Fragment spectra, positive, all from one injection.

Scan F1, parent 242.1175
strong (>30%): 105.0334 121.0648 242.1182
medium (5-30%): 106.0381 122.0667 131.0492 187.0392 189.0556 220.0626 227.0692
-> The ion is C15H16NO2+. Confidence 1.00. RT 6.5 min.

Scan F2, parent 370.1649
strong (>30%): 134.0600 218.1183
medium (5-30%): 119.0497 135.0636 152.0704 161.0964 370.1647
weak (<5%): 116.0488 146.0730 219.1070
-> The ion is C21H24NO5+. Confidence 0.99. RT 6.8 min.

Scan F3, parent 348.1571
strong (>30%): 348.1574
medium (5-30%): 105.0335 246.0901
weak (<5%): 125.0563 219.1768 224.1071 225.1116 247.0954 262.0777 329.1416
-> Main product ions: 246.0901 C15H13NNaO+, 224.1071 C15H14NO+, 105.0335 C7H5O+. C20H23NNaO3+; most likely C20H23NO3 as [M+Na]+. No structure assigned. Confidence 0.94. RT 6.2 min.

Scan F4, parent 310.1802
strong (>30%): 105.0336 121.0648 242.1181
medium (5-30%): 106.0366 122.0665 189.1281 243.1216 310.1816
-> The ion is C20H24NO2+. Confidence 1.00. RT 6.5 min.

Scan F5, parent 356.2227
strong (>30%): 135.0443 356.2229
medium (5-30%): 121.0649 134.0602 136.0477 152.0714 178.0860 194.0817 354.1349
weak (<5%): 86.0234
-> The ion is C22H30NO3+. Confidence 0.93. RT 6.9 min.

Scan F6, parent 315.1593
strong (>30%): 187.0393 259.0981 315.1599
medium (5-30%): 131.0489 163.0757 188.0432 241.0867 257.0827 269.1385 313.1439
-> C19H23O4+; most likely C19H22O4 as [M+H]+. No structure assigned. Confidence 0.98. RT 5.6 min.

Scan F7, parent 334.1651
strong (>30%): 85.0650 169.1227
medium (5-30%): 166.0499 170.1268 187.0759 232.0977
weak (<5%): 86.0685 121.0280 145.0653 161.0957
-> The ion is C18H24NO5+. Class: Benzene and substituted derivatives. Confidence 0.99. RT 6.4 min.

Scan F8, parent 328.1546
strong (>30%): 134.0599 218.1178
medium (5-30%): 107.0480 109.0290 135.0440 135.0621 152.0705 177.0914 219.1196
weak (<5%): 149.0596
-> Main product ions: 218.1178 C13H16NO2+, 177.0914 C11H13O2+, 152.0705 C8H10NO2+, 135.0440 C8H7O2+, 134.0599 C8H8NO+, 109.0290 C6H5O2+. The ion is C19H22NO4+. Confidence 1.00. RT 6.9 min.

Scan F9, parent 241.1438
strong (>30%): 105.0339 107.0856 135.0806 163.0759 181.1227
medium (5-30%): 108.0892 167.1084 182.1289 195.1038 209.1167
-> C13H21O4+; most likely C13H20O4 as [M+H]+. No structure assigned. Confidence 0.92. RT 5.7 min.

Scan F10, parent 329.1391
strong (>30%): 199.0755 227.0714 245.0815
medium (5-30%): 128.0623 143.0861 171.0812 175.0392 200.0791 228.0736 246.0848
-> Main product ions: 245.0815 C14H13O4+, 227.0714 C14H11O3+. The ion is C19H21O5+. Class: Coumarins and derivatives. Confidence 1.00. RT 6.5 min.
Candidates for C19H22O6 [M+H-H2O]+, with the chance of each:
- CC(C)CC(=O)OC1C(O)c2c(ccc3ccc(=O)oc23)OC1(C)C: 0.13
- none of these: 0.87

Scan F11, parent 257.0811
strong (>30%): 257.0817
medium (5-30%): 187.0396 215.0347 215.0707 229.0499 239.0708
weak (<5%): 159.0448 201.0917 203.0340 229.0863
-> Main product ions: 215.0707 C13H11O3+, 215.0347 C12H7O4+. The ion is C15H13O4+. Confidence 1.00. RT 7.0 min.

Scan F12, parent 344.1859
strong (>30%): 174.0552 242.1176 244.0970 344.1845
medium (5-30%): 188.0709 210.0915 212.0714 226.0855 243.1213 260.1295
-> Fragments: 244.0970 C14H14NO3+, 242.1176 C15H16NO2+, 212.0714 C13H10NO2+, 210.0915 C14H12NO+, 188.0709 C11H10NO2+, 174.0552 C10H8NO2+. The ion is C20H26NO4+. Confidence 0.96. RT 5.4 min.

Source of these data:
Sample origin: Citrus sinensis
MS platform: maXis 4G
Study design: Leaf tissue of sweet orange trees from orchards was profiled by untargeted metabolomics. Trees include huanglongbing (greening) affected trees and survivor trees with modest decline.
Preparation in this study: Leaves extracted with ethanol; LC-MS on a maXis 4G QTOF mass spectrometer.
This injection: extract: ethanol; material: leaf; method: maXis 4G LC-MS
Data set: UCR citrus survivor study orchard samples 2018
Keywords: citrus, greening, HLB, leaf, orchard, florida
